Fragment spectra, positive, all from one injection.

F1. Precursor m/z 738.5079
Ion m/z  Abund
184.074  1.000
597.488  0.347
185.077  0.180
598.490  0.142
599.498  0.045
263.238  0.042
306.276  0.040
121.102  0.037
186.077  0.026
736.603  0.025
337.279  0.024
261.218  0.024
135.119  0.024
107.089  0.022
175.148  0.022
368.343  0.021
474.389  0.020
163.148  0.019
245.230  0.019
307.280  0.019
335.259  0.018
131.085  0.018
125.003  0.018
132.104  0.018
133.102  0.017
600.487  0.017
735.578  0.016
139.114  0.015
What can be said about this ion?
Composition C41H73NO8P+; not identified further. Likely class: Glycerophospholipids. tR 8.8 min.
Peak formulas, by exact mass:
263.238 = C18H31O+
184.074 = C5H15NO4P+

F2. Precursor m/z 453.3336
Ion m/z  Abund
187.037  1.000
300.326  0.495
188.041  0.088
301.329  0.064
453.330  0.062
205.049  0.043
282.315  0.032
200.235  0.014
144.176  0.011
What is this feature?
Composition C28H46NaO3+; not identified further. This ion alone may not settle the call. tR 9.2 min.
Peak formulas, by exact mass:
453.330 = C28H46NaO3+ (precursor)
187.037 = C9H8NaO3+

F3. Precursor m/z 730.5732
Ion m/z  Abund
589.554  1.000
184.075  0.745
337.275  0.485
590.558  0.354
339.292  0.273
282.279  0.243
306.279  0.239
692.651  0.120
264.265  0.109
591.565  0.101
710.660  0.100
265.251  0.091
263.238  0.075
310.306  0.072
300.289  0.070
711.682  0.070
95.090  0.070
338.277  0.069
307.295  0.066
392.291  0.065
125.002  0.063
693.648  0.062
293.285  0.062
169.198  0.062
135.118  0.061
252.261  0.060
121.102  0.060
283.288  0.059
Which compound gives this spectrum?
Composition C41H81NO7P+; not identified further. Likely class: Glycerophospholipids. tR 9.5 min.
Peak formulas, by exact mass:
589.554 = C39H73O3+
392.291 = C20H43NO4P+
339.292 = C21H39O3+
337.275 = C21H37O3+
306.279 = C20H36NO+
300.289 = C18H38NO2+
293.285 = C20H37O+
282.279 = C18H36NO+
263.238 = C18H31O+
184.075 = C5H15NO4P+
135.118 = C10H15+
121.102 = C9H13+

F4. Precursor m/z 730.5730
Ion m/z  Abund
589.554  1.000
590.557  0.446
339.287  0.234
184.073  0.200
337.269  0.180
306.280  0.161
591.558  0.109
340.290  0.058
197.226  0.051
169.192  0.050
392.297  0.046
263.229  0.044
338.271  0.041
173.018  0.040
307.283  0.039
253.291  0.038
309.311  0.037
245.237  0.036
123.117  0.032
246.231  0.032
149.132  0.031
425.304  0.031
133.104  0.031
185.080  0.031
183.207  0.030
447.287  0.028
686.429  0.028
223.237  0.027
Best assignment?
Composition C41H81NO7P+; not identified further. Likely class: Glycerophospholipids. tR 10.0 min.
Peak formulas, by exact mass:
589.554 = C39H73O3+
392.297 = C27H38NO+
306.280 = C20H36NO+
197.226 = C14H29+
184.073 = C5H15NO4P+

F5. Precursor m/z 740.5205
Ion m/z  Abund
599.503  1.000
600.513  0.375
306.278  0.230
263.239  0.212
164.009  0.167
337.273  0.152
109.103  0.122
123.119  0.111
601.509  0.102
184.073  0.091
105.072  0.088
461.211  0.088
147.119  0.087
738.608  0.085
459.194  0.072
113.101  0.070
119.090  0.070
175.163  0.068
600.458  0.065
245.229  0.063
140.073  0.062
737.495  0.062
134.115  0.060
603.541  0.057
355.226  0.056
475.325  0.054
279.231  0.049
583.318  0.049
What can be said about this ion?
Composition C41H75NO8P+; not identified further. Likely class: Glycerophospholipids. tR 10.1 min.
Peak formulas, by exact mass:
603.541 = C39H71O4+
600.513 = C35H71NO4P+
600.458 = C30H67NO8P+
599.503 = C39H67O4+
337.273 = C21H37O3+
263.239 = C18H31O+
245.229 = C18H29+
184.073 = C5H15NO4P+
109.103 = C8H13+

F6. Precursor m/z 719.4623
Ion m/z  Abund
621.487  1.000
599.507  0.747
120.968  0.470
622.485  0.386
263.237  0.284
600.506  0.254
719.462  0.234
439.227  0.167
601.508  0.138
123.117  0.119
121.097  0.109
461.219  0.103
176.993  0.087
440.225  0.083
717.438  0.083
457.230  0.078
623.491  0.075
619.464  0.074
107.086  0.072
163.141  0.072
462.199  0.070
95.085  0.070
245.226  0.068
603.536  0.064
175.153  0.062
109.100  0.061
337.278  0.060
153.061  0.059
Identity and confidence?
C39H69NaO8P+; most likely C39H69O8P as [M+Na]+. No structure assigned. Likely class: Glycerophospholipids. tR 12.0 min.
Peak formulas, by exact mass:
719.462 = C39H69NaO8P+ (precursor)
621.487 = C39H66NaO4+ loss of H3PO4
599.507 = C37H68NaO4+
439.227 = C23H36O6P+
176.993 = C3H7NaO5P+
123.117 = C9H15+
120.968 = C2H2O4P+
107.086 = C8H11+
95.085 = C7H11+

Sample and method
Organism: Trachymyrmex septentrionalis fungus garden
Instrument: maXis
Extract: dichloromethane:methanol 2:1
Material: fungus garden
Method: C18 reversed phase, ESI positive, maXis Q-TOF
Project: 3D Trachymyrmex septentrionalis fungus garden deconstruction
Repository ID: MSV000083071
